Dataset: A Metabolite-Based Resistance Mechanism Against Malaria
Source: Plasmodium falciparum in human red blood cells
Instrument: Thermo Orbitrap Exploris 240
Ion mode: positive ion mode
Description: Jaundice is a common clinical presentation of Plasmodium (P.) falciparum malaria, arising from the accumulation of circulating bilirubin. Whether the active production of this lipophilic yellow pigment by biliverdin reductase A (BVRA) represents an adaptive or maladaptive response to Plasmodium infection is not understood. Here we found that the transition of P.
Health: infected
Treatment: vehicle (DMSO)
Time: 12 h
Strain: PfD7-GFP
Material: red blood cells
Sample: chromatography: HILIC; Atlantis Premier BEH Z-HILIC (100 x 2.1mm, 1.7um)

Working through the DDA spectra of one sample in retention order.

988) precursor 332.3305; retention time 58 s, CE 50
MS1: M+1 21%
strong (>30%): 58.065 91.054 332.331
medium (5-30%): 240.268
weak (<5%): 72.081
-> Peaks explained: 91.054 C7H7+, 58.065 C3H8N+. Ion formula C23H42N+; adduct and structure open. Class: Benzene and substituted derivatives. Estimated probability 1.00.

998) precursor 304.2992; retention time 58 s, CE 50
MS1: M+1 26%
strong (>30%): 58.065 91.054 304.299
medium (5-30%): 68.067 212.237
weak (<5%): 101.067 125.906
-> Assigned ions: 212.237 C14H30N+, 91.054 C7H7+, 58.065 C3H8N+. Benzododecinium, CCCCCCCCCCCC[N+](C)(C)Cc1ccccc1 or a close isomer (C21H38N, [M]+). Class: Benzene and substituted derivatives. Estimated probability 0.97.
Possible structures for C21H38N [M]+ (probability): Benzododecinium, CCCCCCCCCCCC[N+](C)(C)Cc1ccccc1, p=97%; other, p=3%

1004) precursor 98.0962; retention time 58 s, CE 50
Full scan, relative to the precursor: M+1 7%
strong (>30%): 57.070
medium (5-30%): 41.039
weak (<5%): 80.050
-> Fragments: 57.070 C4H9+, 41.039 C3H5+. Ion formula C6H12N+; adduct and structure open. Estimated probability 0.98.

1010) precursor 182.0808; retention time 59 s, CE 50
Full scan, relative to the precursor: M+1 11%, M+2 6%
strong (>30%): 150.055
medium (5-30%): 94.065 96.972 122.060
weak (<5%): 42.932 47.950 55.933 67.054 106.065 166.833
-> Peaks explained: 150.055 C8H8NO2+, 94.065 C6H8N+. C9H12NO3+; most likely C9H11NO3 as [M+H]+. No structure assigned. Estimated probability 0.98.
Possible structures for C9H11NO3 [M+H]+ (probability): 3-hydroxy-5-(methoxymethyl)-2-methylpyridine-4-carbaldehyde, COCc1cnc(C)c(O)c1C=O, p=13%; 1-methoxy-6-methyl-1,3-dihydrofuro[3,4-c]pyridin-7-ol, COC1OCc2cnc(C)c(O)c21, p=7%; other, p=80%

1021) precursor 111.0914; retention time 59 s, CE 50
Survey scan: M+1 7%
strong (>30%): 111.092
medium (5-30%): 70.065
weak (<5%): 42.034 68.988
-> Fragments: 70.065 C4H8N+, 42.034 C2H4N+. Ion formula C6H11N2+; adduct and structure open. Estimated probability 0.99.

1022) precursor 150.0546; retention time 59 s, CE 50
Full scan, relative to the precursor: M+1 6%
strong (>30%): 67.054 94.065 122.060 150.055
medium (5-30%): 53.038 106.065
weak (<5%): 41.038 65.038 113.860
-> Ion formula C8H8NO2+; adduct and structure open. Class: Pyridines and derivatives. Estimated probability 1.00.

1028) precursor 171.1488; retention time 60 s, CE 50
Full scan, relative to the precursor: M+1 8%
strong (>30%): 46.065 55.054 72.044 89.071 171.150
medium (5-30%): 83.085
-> Fragment formulas: 89.071 C3H9N2O+, 83.085 C6H11+, 72.044 C3H6NO+, 55.054 C4H7+, 46.065 C2H8N+. C9H18N2O, seen as [M+H]+; assigned to 3-Cyclohexyl-1,1-dimethylurea, CN(C)C(=O)NC1CCCCC1. Estimated probability 0.92.
Possible structures for C9H18N2O [M+H]+ (probability): 3-Cyclohexyl-1,1-dimethylurea, CN(C)C(=O)NC1CCCCC1, p=92%; other, p=8%

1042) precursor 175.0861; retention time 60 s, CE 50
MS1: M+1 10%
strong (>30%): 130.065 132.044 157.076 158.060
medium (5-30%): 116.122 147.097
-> Main product ions: 158.060 C10H8NO+, 157.076 C10H9N2+, 132.044 C8H6NO+, 130.065 C9H8N+. Ion formula C10H11N2O+; adduct and structure open. Estimated probability 0.99.

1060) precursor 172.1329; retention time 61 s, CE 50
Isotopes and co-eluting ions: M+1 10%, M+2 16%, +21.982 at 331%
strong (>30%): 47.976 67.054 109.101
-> Assigned ions: 109.101 C8H13+, 67.054 C5H7+. Ion formula C9H18NO2+; adduct and structure open. Estimated probability 0.99.

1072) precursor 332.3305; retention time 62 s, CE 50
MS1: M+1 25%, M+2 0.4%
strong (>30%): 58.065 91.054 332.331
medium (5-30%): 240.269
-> Ion formula C23H42N+; adduct and structure open. Class: Benzene and substituted derivatives. Estimated probability 1.00.

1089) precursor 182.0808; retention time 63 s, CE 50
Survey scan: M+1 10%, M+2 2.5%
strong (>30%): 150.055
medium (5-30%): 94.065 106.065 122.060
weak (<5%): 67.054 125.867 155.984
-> Main product ions: 150.055 C8H8NO2+, 122.060 C7H8NO+, 94.065 C6H8N+. C9H12NO3+; most likely C9H11NO3 as [M+H]+. No structure assigned. Estimated probability 0.98.
Possible structures for C9H11NO3 [M+H]+ (probability): 3-hydroxy-5-(methoxymethyl)-2-methylpyridine-4-carbaldehyde, COCc1cnc(C)c(O)c1C=O, p=13%; 1-methoxy-6-methyl-1,3-dihydrofuro[3,4-c]pyridin-7-ol, COC1OCc2cnc(C)c(O)c21, p=7%; other, p=80%

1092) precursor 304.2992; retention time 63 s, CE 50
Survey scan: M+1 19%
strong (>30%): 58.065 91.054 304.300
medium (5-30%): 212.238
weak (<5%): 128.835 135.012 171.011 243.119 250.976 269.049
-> Main product ions: 212.238 C14H30N+, 91.054 C7H7+, 58.065 C3H8N+. Ion formula C21H38N+; adduct and structure open. Class: Benzene and substituted derivatives. Estimated probability 1.00.

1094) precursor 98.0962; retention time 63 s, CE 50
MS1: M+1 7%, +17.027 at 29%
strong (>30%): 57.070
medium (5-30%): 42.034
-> Fragment formulas: 57.070 C4H9+, 42.034 C2H4N+. Ion formula C6H12N+; adduct and structure open. Estimated probability 0.99.

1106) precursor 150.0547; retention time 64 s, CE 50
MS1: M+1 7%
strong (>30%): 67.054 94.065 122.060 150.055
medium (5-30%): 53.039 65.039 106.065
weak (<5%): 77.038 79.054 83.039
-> Fragments: 94.065 C6H8N+, 67.054 C5H7+. Ion formula C8H8NO2+; adduct and structure open. Class: Pyridines and derivatives. Estimated probability 1.00.

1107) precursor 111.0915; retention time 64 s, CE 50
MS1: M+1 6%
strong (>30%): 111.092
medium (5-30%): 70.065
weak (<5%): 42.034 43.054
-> Fragments: 70.065 C4H8N+, 43.054 C3H7+, 42.034 C2H4N+. Ion formula C6H11N2+; adduct and structure open. Estimated probability 0.99.

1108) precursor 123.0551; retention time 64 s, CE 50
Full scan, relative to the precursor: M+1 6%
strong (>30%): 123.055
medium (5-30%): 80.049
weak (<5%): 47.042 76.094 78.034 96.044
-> Assigned ions: 96.044 C5H6NO+, 80.049 C5H6N+, 78.034 C5H4N+. C6H7N2O+; most likely C6H6N2O as [M+H]+. No structure assigned. Estimated probability 0.92.
Possible structures for C6H6N2O [M+H]+ (probability): Nicotinamide, NC(=O)c1cccnc1, p=48%; Isonicotinamide, NC(=O)c1ccncc1, p=13%; other, p=39%

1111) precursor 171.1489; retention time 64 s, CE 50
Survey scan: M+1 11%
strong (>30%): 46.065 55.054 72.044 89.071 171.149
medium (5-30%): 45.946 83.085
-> Assigned ions: 89.071 C3H9N2O+, 72.044 C3H6NO+, 55.054 C4H7+, 46.065 C2H8N+. C9H18N2O, seen as [M+H]+; assigned to 3-Cyclohexyl-1,1-dimethylurea, CN(C)C(=O)NC1CCCCC1. Estimated probability 0.92.
Possible structures for C9H18N2O [M+H]+ (probability): 3-Cyclohexyl-1,1-dimethylurea, CN(C)C(=O)NC1CCCCC1, p=92%; other, p=8%

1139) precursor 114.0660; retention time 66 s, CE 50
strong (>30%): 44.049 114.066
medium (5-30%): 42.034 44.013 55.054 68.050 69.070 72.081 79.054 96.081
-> Fragment formulas: 44.049 C2H6N+, 44.013 CH2NO+, 42.034 C2H4N+. C4H8N3O+; most likely C4H7N3O as [M+H]+. No structure assigned. Estimated probability 0.98.
Possible structures for C4H7N3O [M+H]+ (probability): Creatinine, CN1CC(=O)NC1=N, p=49%; other, p=51%

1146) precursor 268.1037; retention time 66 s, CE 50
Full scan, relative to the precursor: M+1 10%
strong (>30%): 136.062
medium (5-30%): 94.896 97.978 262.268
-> Ion formula C10H14N5O4+; adduct and structure open. Estimated probability 0.92.
Possible structures for C10H13N5O4 [M+H]+ (probability): 2-(hydroxymethyl)-5-(2-imino-1H-purin-9-yl)oxolane-3,4-diol, N=c1nc2c(c[nH]1)ncn2C1OC(CO)C(O)C1O, p=15%; Adenosine, Nc1ncnc2c1ncn2C1OC(CO)C(O)C1O, p=6%; 2-(6-aminopurin-9-yl)oxane-3,4,5-triol, Nc1ncnc2c1ncn2C1OCC(O)C(O)C1O, p=4%; other, p=75%

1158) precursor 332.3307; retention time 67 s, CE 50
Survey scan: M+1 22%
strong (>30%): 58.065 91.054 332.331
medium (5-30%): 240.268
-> Assigned ions: 91.054 C7H7+, 58.065 C3H8N+. Ion formula C23H42N+; adduct and structure open. Class: Benzene and substituted derivatives. Estimated probability 1.00.

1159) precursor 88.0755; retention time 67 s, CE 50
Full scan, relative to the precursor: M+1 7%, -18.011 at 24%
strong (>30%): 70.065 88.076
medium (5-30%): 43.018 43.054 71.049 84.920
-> Fragment formulas: 71.049 C4H7O+, 70.065 C4H8N+, 43.054 C3H7+, 43.018 C2H3O+. Ion formula C4H10NO+; adduct and structure open. Estimated probability 1.00.

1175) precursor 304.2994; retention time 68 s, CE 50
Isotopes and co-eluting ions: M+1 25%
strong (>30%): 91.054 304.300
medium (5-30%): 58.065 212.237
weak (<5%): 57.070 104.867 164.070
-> Fragment formulas: 212.237 C14H30N+, 91.054 C7H7+, 58.065 C3H8N+. Ion formula C21H38N+; adduct and structure open. Class: Benzene and substituted derivatives. Estimated probability 1.00.

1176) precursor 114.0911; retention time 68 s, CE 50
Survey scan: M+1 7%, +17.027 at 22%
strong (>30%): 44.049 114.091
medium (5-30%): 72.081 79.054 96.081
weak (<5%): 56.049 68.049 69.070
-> Assigned ions: 96.081 C6H10N+, 79.054 C6H7+, 72.081 C4H10N+, 69.070 C5H9+, 68.049 C4H6N+, 44.049 C2H6N+. Ion formula C6H12NO+; adduct and structure open. Estimated probability 1.00.

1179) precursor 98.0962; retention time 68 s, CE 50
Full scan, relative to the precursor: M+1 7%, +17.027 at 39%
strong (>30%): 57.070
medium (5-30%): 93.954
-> Ion formula C6H12N+; adduct and structure open. Estimated probability 1.00.

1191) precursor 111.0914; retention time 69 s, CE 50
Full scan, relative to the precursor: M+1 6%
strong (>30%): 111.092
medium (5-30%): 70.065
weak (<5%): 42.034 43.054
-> Fragments: 70.065 C4H8N+, 43.054 C3H7+, 42.034 C2H4N+. Ion formula C6H11N2+; adduct and structure open. Estimated probability 0.99.

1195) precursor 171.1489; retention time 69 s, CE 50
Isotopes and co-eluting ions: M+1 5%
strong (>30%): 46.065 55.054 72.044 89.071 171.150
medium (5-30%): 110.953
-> Main product ions: 89.071 C3H9N2O+, 72.044 C3H6NO+, 55.054 C4H7+, 46.065 C2H8N+. C9H19N2O+; most likely C9H18N2O as [M+H]+. No structure assigned. Class: Organic carbonic acids and derivatives. Estimated probability 0.99.
Possible structures for C9H18N2O [M+H]+ (probability): 3-Cyclohexyl-1,1-dimethylurea, CN(C)C(=O)NC1CCCCC1, p=19%; other, p=81%

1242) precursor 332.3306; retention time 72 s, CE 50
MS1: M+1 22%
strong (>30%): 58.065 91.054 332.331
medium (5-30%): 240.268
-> Fragment formulas: 240.268 C16H34N+, 91.054 C7H7+, 58.065 C3H8N+. Benzyl-dimethyl-tetradecylammonium, CCCCCCCCCCCCCC[N+](C)(C)Cc1ccccc1 or a close isomer (C23H42N, [M]+). Class: Benzene and substituted derivatives. Estimated probability 0.97.
Possible structures for C23H42N [M]+ (probability): Benzyl-dimethyl-tetradecylammonium, CCCCCCCCCCCCCC[N+](C)(C)Cc1ccccc1, p=97%; other, p=3%

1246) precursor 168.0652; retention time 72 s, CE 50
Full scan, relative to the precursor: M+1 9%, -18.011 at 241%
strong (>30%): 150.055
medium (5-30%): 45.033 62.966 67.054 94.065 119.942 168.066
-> Fragments: 150.055 C8H8NO2+, 94.065 C6H8N+. C8H10NO3+; most likely C8H9NO3 as [M+H]+. No structure assigned. Class: Pyridines and derivatives. Estimated probability 0.97.
Possible structures for C8H9NO3 [M+H]+ (probability): Pyridoxal, Cc1ncc(CO)c(C=O)c1O, p=15%; other, p=85%

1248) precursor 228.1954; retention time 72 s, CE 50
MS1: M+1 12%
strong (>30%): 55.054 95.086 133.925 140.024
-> Ion formula C13H26NO2+; adduct and structure open. Estimated probability 0.98.

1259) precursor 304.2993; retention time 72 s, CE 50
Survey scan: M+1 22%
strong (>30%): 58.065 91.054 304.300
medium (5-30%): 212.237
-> Peaks explained: 212.237 C14H30N+, 91.054 C7H7+, 58.065 C3H8N+. Benzododecinium, CCCCCCCCCCCC[N+](C)(C)Cc1ccccc1 or a close isomer (C21H38N, [M]+). Class: Benzene and substituted derivatives. Estimated probability 0.97.
Possible structures for C21H38N [M]+ (probability): Benzododecinium, CCCCCCCCCCCC[N+](C)(C)Cc1ccccc1, p=97%; other, p=3%

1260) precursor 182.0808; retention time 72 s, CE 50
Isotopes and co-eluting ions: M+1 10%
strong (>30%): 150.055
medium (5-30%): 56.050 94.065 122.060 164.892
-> Fragment formulas: 150.055 C8H8NO2+, 94.065 C6H8N+. C9H12NO3+; most likely C9H11NO3 as [M+H]+. No structure assigned. Estimated probability 0.98.
Possible structures for C9H11NO3 [M+H]+ (probability): 3-hydroxy-5-(methoxymethyl)-2-methylpyridine-4-carbaldehyde, COCc1cnc(C)c(O)c1C=O, p=13%; 1-methoxy-6-methyl-1,3-dihydrofuro[3,4-c]pyridin-7-ol, COC1OCc2cnc(C)c(O)c21, p=7%; other, p=80%

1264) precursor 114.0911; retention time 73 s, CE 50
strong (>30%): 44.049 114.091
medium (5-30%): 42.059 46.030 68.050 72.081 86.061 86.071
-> Fragment formulas: 72.081 C4H10N+, 68.050 C4H6N+, 44.049 C2H6N+. Ion formula C6H12NO+; adduct and structure open. Estimated probability 0.97.

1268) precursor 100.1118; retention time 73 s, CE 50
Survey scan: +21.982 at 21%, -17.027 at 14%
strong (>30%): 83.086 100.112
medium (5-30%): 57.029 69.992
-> Ion formula C6H14N+; adduct and structure open. Estimated probability 1.00.

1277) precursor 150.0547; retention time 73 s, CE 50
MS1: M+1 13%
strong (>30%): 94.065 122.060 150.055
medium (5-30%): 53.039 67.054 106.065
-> Fragment formulas: 122.060 C7H8NO+, 94.065 C6H8N+, 67.054 C5H7+. Ion formula C8H8NO2+; adduct and structure open. Class: Pyridines and derivatives. Estimated probability 1.00.

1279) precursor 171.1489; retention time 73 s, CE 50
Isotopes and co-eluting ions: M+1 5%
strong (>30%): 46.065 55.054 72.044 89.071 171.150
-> Assigned ions: 89.071 C3H9N2O+, 72.044 C3H6NO+, 55.054 C4H7+, 46.065 C2H8N+. C9H18N2O, seen as [M+H]+; assigned to 3-Cyclohexyl-1,1-dimethylurea, CN(C)C(=O)NC1CCCCC1. Class: Organic carbonic acids and derivatives. Estimated probability 0.92.
Possible structures for C9H18N2O [M+H]+ (probability): 3-Cyclohexyl-1,1-dimethylurea, CN(C)C(=O)NC1CCCCC1, p=92%; other, p=8%

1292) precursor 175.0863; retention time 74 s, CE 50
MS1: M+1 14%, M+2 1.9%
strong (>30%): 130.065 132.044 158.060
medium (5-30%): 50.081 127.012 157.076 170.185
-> Fragment formulas: 158.060 C10H8NO+, 157.076 C10H9N2+, 132.044 C8H6NO+, 130.065 C9H8N+. Ion formula C10H11N2O+; adduct and structure open. Estimated probability 0.99.

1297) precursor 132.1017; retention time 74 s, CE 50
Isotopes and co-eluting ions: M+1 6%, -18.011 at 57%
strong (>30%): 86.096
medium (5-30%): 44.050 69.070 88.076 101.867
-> Fragments: 88.076 C4H10NO+, 86.096 C5H12N+, 69.070 C5H9+. C6H14NO2+; most likely C6H13NO2 as [M+H]+. No structure assigned. Class: Carboxylic acids and derivatives. Estimated probability 0.83.
Possible structures for C6H13NO2 [M+H]+ (probability): Isoleucine, CCC(C)C(N)C(=O)O, p=30%; Leucine, CC(C)CC(N)C(=O)O, p=5%; other, p=65%

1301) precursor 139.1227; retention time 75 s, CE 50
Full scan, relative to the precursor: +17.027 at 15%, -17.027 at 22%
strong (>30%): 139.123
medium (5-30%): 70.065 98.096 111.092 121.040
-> Ion formula C8H15N2+; adduct and structure open. Estimated probability 0.99.
